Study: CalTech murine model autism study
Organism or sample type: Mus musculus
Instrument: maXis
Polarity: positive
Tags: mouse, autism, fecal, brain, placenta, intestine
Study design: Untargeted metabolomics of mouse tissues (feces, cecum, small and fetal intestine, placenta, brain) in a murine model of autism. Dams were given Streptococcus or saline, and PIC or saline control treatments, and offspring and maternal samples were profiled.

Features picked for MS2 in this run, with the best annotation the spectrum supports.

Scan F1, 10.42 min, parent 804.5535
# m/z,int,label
146.9825,4,
184.0739,100,C5H15NO4P+
185.0752,5,
623.5038,5,
624.5172,3,
804.5544,17,precursor
Best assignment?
C46H79NO8P+; most likely C46H78NO8P as [M+H]+. No structure assigned. Confidence 0.98.

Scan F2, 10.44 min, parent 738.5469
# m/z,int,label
81.0706,1,
115.0839,1,
117.0902,1,
119.0841,1,
124.9918,1,
150.1346,1,
159.1215,1,
175.1503,1,
179.9872,1,
181.8723,1,
184.0735,29,C5H15NO4P+
205.1934,1,
237.2160,1,
268.0787,1,
311.2626,3,
312.2643,2,
361.2745,1,
429.4590,1,
450.2631,1,
459.4329,1,
466.3260,1,
484.3237,2,
485.3340,1,
514.6801,1,
537.4889,1,C34H65O4+
577.4987,1,
597.4882,17,
598.4924,4,
599.5053,1,
602.5164,1,
603.5328,2,C39H71O4+ loss of C3H6NO3P
667.4555,1,
682.4708,2,
731.1927,1,
736.5006,1,
738.5492,100,precursor
Annotation?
Lipid: PC O-34:5 (C42H76NO7P, [M+H]+). Sum composition; the individual chains are not resolved.

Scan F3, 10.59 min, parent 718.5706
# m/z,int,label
104.1094,2,
124.9992,3,
184.0737,100,C5H15NO4P+
185.0782,7,
252.2723,3,
264.2688,20,C18H34N+
282.2768,3,
518.4935,3,
536.5021,9,C34H66NO3+ loss of C6H15O4P
574.4927,8,C33H69NO4P+ loss of C7H12O3
577.5192,10,C37H69O4+ loss of C3H12NO3P
578.5165,11,
698.5578,11,
699.5610,9,
715.5024,3,
715.5468,4,
716.5464,4,
718.5664,19,precursor
Which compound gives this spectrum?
Lipid: PC O-32:1 (C40H80NO7P, [M+H]+). Only the total of carbons and double bonds is known.

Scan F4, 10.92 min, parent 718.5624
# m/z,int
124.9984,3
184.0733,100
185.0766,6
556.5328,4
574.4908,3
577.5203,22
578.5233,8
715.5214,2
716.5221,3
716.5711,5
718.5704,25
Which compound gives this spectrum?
No annotation.

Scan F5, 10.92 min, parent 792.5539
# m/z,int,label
86.0968,4,
117.0650,3,
119.0870,3,
125.0001,4,
164.0082,4,C2H8NNaO4P+
184.0734,100,
185.0766,11,
356.2924,3,
542.4782,3,
611.4994,2,
649.5266,4,
650.5154,3,
651.5328,8,
652.5416,6,
653.5550,3,
654.5643,3,
666.4739,3,
725.5656,6,
731.4949,3,
788.6253,2,
789.5155,3,
790.5426,10,
792.5640,22,
What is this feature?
The ion is C43H80NNaO8P+. Another ion of the same compound would help confirm this. Confidence 0.95.
